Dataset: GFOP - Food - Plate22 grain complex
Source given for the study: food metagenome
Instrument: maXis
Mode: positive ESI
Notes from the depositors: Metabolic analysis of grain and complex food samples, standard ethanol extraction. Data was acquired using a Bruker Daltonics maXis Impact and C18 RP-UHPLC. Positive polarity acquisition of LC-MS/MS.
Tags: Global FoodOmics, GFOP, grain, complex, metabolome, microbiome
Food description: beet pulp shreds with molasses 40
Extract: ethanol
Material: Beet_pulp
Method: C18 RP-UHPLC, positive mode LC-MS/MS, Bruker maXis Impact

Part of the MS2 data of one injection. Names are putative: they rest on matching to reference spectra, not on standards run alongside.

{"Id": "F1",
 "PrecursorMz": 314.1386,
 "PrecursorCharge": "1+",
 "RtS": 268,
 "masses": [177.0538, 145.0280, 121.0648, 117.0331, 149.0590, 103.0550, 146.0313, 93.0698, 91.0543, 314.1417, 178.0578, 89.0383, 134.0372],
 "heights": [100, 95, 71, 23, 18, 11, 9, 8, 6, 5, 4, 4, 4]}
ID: Level 2: feruloyltyramine | C18H19NO4 | [M+H]+ | COc1cc(C=CC(=O)NCCc2ccc(O)cc2)ccc1O.
Fragment ions: 89.0383 = C7H5+; 91.0543 = C7H7+ benzyl/tropylium; 93.0698 = C7H9+; 103.0550 = C8H7+; 117.0331 = C8H5O+; 121.0648 = C8H9O+; 145.0280 = C9H5O2+; 149.0590 = C9H9O2+; 177.0538 = C10H9O3+ feruloyl acylium; 314.1417 = C18H20NO4+ precursor

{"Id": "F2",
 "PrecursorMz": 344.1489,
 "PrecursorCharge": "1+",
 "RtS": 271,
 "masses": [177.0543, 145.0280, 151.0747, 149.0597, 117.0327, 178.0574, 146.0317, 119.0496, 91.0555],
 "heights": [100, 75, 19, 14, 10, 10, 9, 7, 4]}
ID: Neutral formula C19H21NO5 ([M+H]+); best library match n-feruloyl-3-methoxytyramine, SMILES COc1cc(C=CC(O)=NCCc2ccc(O)c(OC)c2)ccc1O.
Fragment ions: 117.0327 = C8H5O+; 119.0496 = C8H7O+; 145.0280 = C9H5O2+; 149.0597 = C9H9O2+; 151.0747 = C9H11O2+; 177.0543 = C10H9O3+

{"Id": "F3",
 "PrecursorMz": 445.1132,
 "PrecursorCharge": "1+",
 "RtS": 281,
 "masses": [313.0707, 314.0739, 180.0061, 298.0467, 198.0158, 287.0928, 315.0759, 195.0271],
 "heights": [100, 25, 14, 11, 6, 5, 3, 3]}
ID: C22H21O10+; most likely C22H20O10 as [M+H]+. No structure assigned. Confidence 0.99.
Fragment ions: 298.0467 = C16H10O6+•; 313.0707 = C17H13O6+
Chance of each structure for C22H20O10 [M+H]+: COc1c2c(cc3occ(-c4ccccc4OC4OCC(O)C(O)C4O)c(=O)c13)OCO2: 0.49; not listed: 0.51

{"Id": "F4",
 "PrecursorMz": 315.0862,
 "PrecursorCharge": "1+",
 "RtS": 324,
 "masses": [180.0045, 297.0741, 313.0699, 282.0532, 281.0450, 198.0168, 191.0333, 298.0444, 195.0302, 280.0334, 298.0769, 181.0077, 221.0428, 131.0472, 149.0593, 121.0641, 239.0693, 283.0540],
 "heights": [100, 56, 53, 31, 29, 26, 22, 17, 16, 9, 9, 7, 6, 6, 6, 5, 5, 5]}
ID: C17H15O6+; most likely C17H14O6 as [M+H]+. No structure assigned. Confidence 0.94.
Fragment ions: 121.0641 = C8H9O+; 149.0593 = C9H9O2+; 191.0333 = C10H7O4+; 198.0168 = C8H6O6+•; 239.0693 = C15H11O3+ (loss of C2H4O3); 281.0450 = C16H9O5+ (loss of CH6O); 282.0532 = C16H10O5+•

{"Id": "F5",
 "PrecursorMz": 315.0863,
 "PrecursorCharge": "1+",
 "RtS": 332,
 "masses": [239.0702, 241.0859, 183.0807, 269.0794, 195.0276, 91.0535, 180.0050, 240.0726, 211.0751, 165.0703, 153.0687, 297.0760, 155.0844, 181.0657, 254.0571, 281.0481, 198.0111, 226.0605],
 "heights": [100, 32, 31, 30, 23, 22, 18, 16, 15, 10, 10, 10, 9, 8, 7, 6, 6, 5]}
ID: C17H15O6+; most likely C17H14O6 as [M+H]+. No structure assigned. Confidence 0.96.
Fragment ions: 91.0535 = C7H7+; 165.0703 = C13H9+; 181.0657 = C13H9O+; 183.0807 = C13H11O+; 211.0751 = C14H11O2+; 239.0702 = C15H11O3+ (loss of C2H4O3); 241.0859 = C15H13O3+ (loss of C2H2O3); 297.0760 = C17H13O5+ (loss of H2O)
Chance of each structure for C17H14O6 [M+H]+: 3-hydroxy-5-methoxy-6,7- methylenedioxyflavanone, COc1c2c(cc3c1C(=O)C(O)C(c1ccccc1)O3)OCO2: 0.13; not listed: 0.87

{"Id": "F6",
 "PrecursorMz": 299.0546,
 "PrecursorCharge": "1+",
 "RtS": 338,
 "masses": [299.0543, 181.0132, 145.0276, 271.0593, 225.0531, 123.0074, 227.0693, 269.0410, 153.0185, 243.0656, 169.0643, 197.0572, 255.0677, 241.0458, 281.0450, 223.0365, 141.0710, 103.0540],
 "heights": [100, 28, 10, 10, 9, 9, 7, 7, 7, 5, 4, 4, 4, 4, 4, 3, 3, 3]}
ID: C16H11O6+; most likely C16H10O6 as [M+H]+. No structure assigned. Confidence 0.98.
Fragment ions: 103.0540 = C8H7+; 145.0276 = C9H5O2+; 153.0185 = C7H5O4+; 169.0643 = C12H9O+; 181.0132 = C8H5O5+; 227.0693 = C14H11O3+ (loss of C2O3); 243.0656 = C14H11O4+ (loss of C2O2); 271.0593 = C15H11O5+ (loss of CO); 281.0450 = C16H9O5+ (loss of H2O); 299.0543 = C16H11O6+ precursor
Chance of each structure for C16H10O6 [M+H]+: Irisone B, O=c1c(-c2ccccc2O)coc2cc3c(c(O)c12)OCO3: 0.14; not listed: 0.86

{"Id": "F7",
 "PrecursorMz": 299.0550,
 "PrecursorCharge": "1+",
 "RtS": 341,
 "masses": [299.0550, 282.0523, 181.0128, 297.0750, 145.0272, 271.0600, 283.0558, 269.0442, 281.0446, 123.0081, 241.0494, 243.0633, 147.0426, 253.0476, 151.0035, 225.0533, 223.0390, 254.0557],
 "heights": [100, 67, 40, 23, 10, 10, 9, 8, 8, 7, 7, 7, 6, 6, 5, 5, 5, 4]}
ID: C16H11O6+; most likely C16H10O6 as [M+H]+. No structure assigned. Confidence 1.00.
Fragment ions: 181.0128 = C8H5O5+; 241.0494 = C14H9O4+ (loss of C2H2O2); 269.0442 = C15H9O5+ (loss of CH2O); 271.0600 = C15H11O5+ (loss of CO); 281.0446 = C16H9O5+ (loss of H2O); 282.0523 = C16H10O5+•; 299.0550 = C16H11O6+ precursor
Chance of each structure for C16H10O6 [M+H]+: Irisone B, O=c1c(-c2ccccc2O)coc2cc3c(c(O)c12)OCO3: 0.36; not listed: 0.64

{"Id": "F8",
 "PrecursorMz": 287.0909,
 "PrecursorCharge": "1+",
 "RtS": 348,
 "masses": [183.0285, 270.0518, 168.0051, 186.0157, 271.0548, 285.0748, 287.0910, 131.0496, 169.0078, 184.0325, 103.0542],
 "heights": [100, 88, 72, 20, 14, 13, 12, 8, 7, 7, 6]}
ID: Formula C16H14O5, ion [M+H]+. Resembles Dihydrooroxylin A (COc1c(O)cc2c(c1O)C(=O)CC(c1ccccc1)O2) but not peak for peak; possibly an isomer.
Fragment ions: 103.0542 = C8H7+; 131.0496 = C9H7O+; 168.0051 = C7H4O5+•; 183.0285 = C8H7O5+; 287.0910 = C16H15O5+ precursor

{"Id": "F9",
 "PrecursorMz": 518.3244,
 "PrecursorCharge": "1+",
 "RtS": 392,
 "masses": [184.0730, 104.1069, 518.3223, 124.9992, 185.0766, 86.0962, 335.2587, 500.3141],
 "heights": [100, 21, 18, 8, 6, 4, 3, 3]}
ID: Level 3: LPC 18:3 | C26H48NO7P | [M+H]+.
Fragment ions: 104.1069 = C5H14NO+; 124.9992 = C2H6O4P+; 184.0730 = C5H15NO4P+; 518.3223 = C26H49NO7P+ precursor

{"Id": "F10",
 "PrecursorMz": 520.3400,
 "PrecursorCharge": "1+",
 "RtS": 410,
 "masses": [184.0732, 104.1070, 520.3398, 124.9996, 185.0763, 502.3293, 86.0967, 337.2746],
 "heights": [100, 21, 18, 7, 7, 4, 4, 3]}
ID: lysophosphatidylcholine; LPC 18:2; C26H50NO7P; [M+H]+. The chain is known only by its carbons and double bonds.
Fragment ions: 104.1070 = C5H14NO+; 124.9996 = C2H6O4P+; 184.0732 = C5H15NO4P+; 502.3293 = C26H49NO6P+ (loss of H2O); 520.3398 = C26H51NO7P+ precursor

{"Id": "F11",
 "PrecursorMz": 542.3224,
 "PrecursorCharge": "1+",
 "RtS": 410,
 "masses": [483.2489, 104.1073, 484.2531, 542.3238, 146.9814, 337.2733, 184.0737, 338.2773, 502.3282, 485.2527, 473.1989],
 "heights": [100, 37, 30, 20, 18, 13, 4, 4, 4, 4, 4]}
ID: C26H50NNaO7P+; most likely C26H50NO7P as [M+Na]+. No structure assigned. Confidence 0.99.
Fragment ions: 104.1073 = C5H14NO+; 146.9814 = C2H5NaO4P+; 337.2733 = C21H37O3+; 483.2489 = C23H41NaO7P+ (loss of C3H9N)

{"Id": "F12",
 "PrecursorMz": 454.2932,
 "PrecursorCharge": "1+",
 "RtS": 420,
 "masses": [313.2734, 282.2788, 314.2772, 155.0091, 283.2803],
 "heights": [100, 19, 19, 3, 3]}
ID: lysophosphatidylethanolamine; LPE 16:0; C21H44NO7P; [M+H]+. Branching and the place of the chain on the backbone are not determined.
Fragment ions: 282.2788 = C18H36NO+; 313.2734 = C19H37O3+
